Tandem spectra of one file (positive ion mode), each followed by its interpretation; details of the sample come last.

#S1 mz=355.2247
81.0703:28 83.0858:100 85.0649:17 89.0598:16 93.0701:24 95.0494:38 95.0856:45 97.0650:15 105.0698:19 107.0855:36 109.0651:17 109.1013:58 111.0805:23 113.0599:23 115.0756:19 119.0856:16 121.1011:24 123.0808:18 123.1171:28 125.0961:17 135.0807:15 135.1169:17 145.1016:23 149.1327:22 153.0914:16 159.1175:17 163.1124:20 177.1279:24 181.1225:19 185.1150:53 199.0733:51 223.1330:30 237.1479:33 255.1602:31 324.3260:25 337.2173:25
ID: C21H32NaO3+; most likely C21H32O3 as [M+Na]+. No structure assigned. (p = 0.93). Eluted at 10.5 min.
Annotated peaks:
  81.0703: C6H9+
  83.0858: C6H11+
  85.0649: C5H9O+
  93.0701: C7H9+
  95.0494: C6H7O+
  95.0856: C7H11+
  97.0650: C6H9O+
  105.0698: C8H9+
  107.0855: C8H11+
  109.0651: C7H9O+
  109.1013: C8H13+
  111.0805: C7H11O+
  113.0599: C6H9O2+
  115.0756: C6H11O2+
  119.0856: C9H11+
  121.1011: C9H13+
  123.0808: C8H11O+
  123.1171: C9H15+
  125.0961: C8H13O+
  135.0807: C9H11O+
  135.1169: C10H15+
  145.1016: C11H13+
  149.1327: C11H17+
  153.0914: C9H13O2+
  159.1175: C12H15+
  163.1124: C11H15O+
  177.1279: C12H17O+
  181.1225: C11H17O2+
  185.1150: C8H18NaO3+
  199.0733: C11H12NaO2+
  223.1330: C13H19O3+
  237.1479: C14H21O3+

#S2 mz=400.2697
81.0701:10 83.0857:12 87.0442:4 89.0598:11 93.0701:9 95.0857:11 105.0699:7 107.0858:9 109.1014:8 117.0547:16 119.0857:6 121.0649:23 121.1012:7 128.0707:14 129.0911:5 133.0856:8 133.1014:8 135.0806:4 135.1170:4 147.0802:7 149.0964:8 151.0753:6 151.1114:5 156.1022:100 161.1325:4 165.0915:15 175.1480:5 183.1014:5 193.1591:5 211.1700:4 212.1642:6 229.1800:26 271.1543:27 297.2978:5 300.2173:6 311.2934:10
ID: Composition C21H38NO6+; not identified further. (p = 0.95). Eluted at 10.7 min.
Annotated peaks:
  81.0701: C6H9+
  83.0857: C6H11+
  87.0442: C4H7O2+
  93.0701: C7H9+
  95.0857: C7H11+
  105.0699: C8H9+
  107.0858: C8H11+
  109.1014: C8H13+
  117.0547: C5H9O3+
  119.0857: C9H11+
  121.0649: C8H9O+
  121.1012: C9H13+
  129.0911: C7H13O2+
  133.1014: C10H13+
  135.0806: C9H11O+
  135.1170: C10H15+
  147.0802: C10H11O+
  149.0964: C10H13O+
  151.0753: C9H11O2+
  151.1114: C10H15O+
  156.1022: C8H14NO2+
  161.1325: C12H17+
  165.0915: C10H13O2+
  175.1480: C13H19+
  183.1014: C10H15O3+
  193.1591: C13H21O+
  211.1700: C13H23O2+
  212.1642: C12H22NO2+
  229.1800: C13H25O3+
  271.1543: C14H23O5+
  300.2173: C16H30NO4+

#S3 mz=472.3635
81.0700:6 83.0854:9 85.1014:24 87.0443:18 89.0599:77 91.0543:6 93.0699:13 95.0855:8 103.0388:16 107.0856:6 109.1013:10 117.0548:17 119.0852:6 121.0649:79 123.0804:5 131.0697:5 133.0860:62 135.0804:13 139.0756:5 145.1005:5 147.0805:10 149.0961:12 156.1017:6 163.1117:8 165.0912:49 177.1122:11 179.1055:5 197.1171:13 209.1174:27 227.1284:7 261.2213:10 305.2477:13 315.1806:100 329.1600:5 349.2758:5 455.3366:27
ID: Composition C26H50NO6+; not identified further. Likely class: Benzene and substituted derivatives. (p = 1.00). Eluted at 10.9 min.
Annotated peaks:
  81.0700: C6H9+
  83.0854: C6H11+
  85.1014: C6H13+
  87.0443: C4H7O2+
  91.0543: C7H7+
  93.0699: C7H9+
  95.0855: C7H11+
  103.0388: C4H7O3+
  107.0856: C8H11+
  109.1013: C8H13+
  117.0548: C5H9O3+
  119.0852: C9H11+
  121.0649: C8H9O+
  123.0804: C8H11O+
  131.0697: C6H11O3+
  135.0804: C9H11O+
  139.0756: C8H11O2+
  145.1005: C11H13+
  147.0805: C10H11O+
  149.0961: C10H13O+
  156.1017: C8H14NO2+
  163.1117: C11H15O+
  165.0912: C10H13O2+
  197.1171: C11H17O3+
  209.1174: C12H17O3+
  227.1284: C12H19O4+
  315.1806: C16H27O6+
  455.3366: C26H47O6+

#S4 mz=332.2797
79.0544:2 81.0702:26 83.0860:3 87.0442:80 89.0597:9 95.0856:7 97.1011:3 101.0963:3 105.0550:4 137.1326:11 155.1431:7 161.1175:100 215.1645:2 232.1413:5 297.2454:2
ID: Composition C18H38NO4+; not identified further. (p = 0.96). Eluted at 11.0 min.
Annotated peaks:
  81.0702: C6H9+
  87.0442: C4H7O2+
  95.0856: C7H11+
  137.1326: C10H17+
  155.1431: C10H19O+
  161.1175: C8H17O3+

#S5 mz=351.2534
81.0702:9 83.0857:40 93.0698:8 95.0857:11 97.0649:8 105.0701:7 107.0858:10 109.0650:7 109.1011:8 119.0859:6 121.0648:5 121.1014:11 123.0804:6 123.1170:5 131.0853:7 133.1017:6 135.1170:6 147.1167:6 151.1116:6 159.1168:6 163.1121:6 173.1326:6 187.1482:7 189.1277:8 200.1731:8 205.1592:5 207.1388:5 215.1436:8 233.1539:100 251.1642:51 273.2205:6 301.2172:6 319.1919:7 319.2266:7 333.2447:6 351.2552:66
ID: Composition C21H35O4+; not identified further. (p = 0.99). Eluted at 10.6 min.
Annotated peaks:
  81.0702: C6H9+
  83.0857: C6H11+
  93.0698: C7H9+
  95.0857: C7H11+
  97.0649: C6H9O+
  105.0701: C8H9+
  107.0858: C8H11+
  109.0650: C7H9O+
  109.1011: C8H13+
  119.0859: C9H11+
  121.0648: C8H9O+
  121.1014: C9H13+
  123.0804: C8H11O+
  123.1170: C9H15+
  131.0853: C10H11+
  133.1017: C10H13+
  135.1170: C10H15+
  147.1167: C11H15+
  151.1116: C10H15O+
  159.1168: C12H15+
  163.1121: C11H15O+
  173.1326: C13H17+
  187.1482: C14H19+
  189.1277: C13H17O+
  205.1592: C14H21O+
  207.1388: C13H19O2+
  233.1539: C15H21O2+
  251.1642: C15H23O3+
  273.2205: C19H29O+
  301.2172: C20H29O2+
  319.2266: C20H31O3+
  351.2552: precursor

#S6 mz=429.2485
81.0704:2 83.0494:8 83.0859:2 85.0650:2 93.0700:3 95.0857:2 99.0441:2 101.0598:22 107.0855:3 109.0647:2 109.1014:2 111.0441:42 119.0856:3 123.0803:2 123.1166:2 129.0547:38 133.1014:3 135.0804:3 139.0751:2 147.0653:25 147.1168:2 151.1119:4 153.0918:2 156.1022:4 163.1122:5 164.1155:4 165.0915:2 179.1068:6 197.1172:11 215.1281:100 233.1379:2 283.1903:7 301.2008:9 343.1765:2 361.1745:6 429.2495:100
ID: Composition C22H37O8+; not identified further. (p = 0.99). Eluted at 10.3 min.
Annotated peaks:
  83.0494: C5H7O+
  101.0598: C5H9O2+
  111.0441: C6H7O2+
  129.0547: C6H9O3+
  147.0653: C6H11O4+
  163.1122: C11H15O+
  179.1068: C11H15O2+
  197.1172: C11H17O3+
  215.1281: C11H19O4+
  283.1903: C16H27O4+
  301.2008: C16H29O5+
  429.2495: precursor

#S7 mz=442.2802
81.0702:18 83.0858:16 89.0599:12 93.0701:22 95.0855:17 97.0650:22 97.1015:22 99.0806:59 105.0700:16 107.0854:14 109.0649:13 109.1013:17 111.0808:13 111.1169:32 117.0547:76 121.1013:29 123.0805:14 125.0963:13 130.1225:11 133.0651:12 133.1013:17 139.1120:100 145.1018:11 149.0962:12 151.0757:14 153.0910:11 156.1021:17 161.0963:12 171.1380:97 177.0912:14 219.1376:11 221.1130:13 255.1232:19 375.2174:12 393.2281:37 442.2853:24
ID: C23H40NO7+; most likely C23H36O7 as [M+NH4]+. No structure assigned. (p = 0.94). Eluted at 10.5 min.
Annotated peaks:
  81.0702: C6H9+
  83.0858: C6H11+
  89.0599: C4H9O2+
  93.0701: C7H9+
  95.0855: C7H11+
  97.0650: C6H9O+
  97.1015: C7H13+
  99.0806: C6H11O+
  105.0700: C8H9+
  107.0854: C8H11+
  109.0649: C7H9O+
  109.1013: C8H13+
  111.0808: C7H11O+
  111.1169: C8H15+
  117.0547: C5H9O3+
  121.1013: C9H13+
  123.0805: C8H11O+
  125.0963: C8H13O+
  133.0651: C9H9O+
  133.1013: C10H13+
  139.1120: C9H15O+
  145.1018: C11H13+
  149.0962: C10H13O+
  151.0757: C9H11O2+
  153.0910: C9H13O2+
  156.1021: C8H14NO2+
  161.0963: C11H13O+
  171.1380: C10H19O2+
  177.0912: C11H13O2+
  219.1376: C14H19O2+
  255.1232: C13H19O5+
  375.2174: C22H31O5+
  393.2281: C22H33O6+
  442.2853: precursor

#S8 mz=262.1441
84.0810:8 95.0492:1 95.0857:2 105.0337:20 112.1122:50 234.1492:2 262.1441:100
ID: Composition C15H20NO3+; not identified further. (p = 0.99). Eluted at 10.5 min.
Annotated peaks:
  84.0810: C5H10N+
  105.0337: C7H5O+
  112.1122: C7H14N+
  234.1492: C14H20NO2+
  262.1441: precursor

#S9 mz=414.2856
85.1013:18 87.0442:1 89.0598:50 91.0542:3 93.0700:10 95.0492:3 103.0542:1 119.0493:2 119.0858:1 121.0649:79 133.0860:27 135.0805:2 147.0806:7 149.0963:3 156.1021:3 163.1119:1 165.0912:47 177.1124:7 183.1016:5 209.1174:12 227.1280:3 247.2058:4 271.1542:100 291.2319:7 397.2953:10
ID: Composition C22H40NO6+; not identified further. (p = 0.95). Eluted at 10.8 min.
Annotated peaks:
  85.1013: C6H13+
  93.0700: C7H9+
  121.0649: C8H9O+
  147.0806: C10H11O+
  165.0912: C10H13O2+
  183.1016: C10H15O3+
  209.1174: C12H17O3+
  247.2058: C17H27O+
  271.1542: C14H23O5+
  291.2319: C19H31O2+

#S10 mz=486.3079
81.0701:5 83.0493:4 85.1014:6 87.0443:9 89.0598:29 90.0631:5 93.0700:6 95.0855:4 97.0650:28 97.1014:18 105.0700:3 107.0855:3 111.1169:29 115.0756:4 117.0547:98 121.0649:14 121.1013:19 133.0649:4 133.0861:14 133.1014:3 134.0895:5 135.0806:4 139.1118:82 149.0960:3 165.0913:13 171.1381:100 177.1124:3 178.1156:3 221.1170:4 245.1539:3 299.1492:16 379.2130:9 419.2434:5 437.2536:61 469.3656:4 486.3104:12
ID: C25H44NO8+; most likely C25H40O8 as [M+NH4]+. No structure assigned. (p = 0.96). Eluted at 10.4 min.
Annotated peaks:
  81.0701: C6H9+
  85.1014: C6H13+
  87.0443: C4H7O2+
  89.0598: C4H9O2+
  93.0700: C7H9+
  95.0855: C7H11+
  97.0650: C6H9O+
  97.1014: C7H13+
  111.1169: C8H15+
  115.0756: C6H11O2+
  117.0547: C5H9O3+
  121.0649: C8H9O+
  121.1013: C9H13+
  133.0649: C9H9O+
  133.0861: C6H13O3+
  135.0806: C9H11O+
  139.1118: C9H15O+
  165.0913: C10H13O2+
  171.1381: C10H19O2+
  299.1492: C15H23O6+
  419.2434: C24H35O6+
  437.2536: C24H37O7+
  486.3104: precursor

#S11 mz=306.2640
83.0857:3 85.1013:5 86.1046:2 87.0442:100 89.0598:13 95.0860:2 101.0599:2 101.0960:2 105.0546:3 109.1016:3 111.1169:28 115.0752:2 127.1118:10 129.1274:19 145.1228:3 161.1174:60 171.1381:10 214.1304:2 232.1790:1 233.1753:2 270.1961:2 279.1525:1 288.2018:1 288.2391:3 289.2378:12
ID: C16H36NO4+; most likely C16H32O4 as [M+NH4]+. No structure assigned. (p = 0.88). Eluted at 10.8 min.
Annotated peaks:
  85.1013: C6H13+
  87.0442: C4H7O2+
  111.1169: C8H15+
  127.1118: C8H15O+
  129.1274: C8H17O+
  161.1174: C8H17O3+
  289.2378: C16H33O4+

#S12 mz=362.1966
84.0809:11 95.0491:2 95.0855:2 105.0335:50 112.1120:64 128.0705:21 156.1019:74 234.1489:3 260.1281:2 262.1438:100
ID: Composition C20H28NO5+; not identified further. (p = 1.00). Eluted at 10.5 min.
Annotated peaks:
  84.0809: C5H10N+
  105.0335: C7H5O+
  112.1120: C7H14N+
  128.0705: C6H10NO2+
  156.1019: C8H14NO2+
  262.1438: C15H20NO3+

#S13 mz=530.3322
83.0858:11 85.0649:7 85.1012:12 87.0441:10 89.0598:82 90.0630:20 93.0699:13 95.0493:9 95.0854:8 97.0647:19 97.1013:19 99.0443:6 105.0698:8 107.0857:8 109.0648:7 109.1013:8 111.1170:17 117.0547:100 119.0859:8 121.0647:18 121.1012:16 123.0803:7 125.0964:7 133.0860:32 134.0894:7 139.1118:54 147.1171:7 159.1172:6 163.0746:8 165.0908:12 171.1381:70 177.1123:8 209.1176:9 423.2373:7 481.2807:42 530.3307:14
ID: C27H48NO9+; most likely C27H44O9 as [M+NH4]+. No structure assigned. (p = 0.94). Eluted at 10.4 min.
Annotated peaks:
  83.0858: C6H11+
  85.0649: C5H9O+
  85.1012: C6H13+
  87.0441: C4H7O2+
  89.0598: C4H9O2+
  93.0699: C7H9+
  95.0493: C6H7O+
  95.0854: C7H11+
  97.0647: C6H9O+
  97.1013: C7H13+
  99.0443: C5H7O2+
  105.0698: C8H9+
  107.0857: C8H11+
  109.0648: C7H9O+
  109.1013: C8H13+
  111.1170: C8H15+
  117.0547: C5H9O3+
  119.0859: C9H11+
  121.0647: C8H9O+
  121.1012: C9H13+
  123.0803: C8H11O+
  125.0964: C8H13O+
  133.0860: C6H13O3+
  139.1118: C9H15O+
  147.1171: C11H15+
  159.1172: C12H15+
  163.0746: C10H11O2+
  165.0908: C10H13O2+
  171.1381: C10H19O2+
  177.1123: C8H17O4+
  209.1176: C12H17O3+
  481.2807: C26H41O8+
  530.3307: precursor

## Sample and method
Source given for the study: environmental samples
Mass spectrometer: Q Exactive
Material: reef water dissolved organic matter
Setting: coral reef
Dataset: Moorea2021 Diel PearlJam Recharge
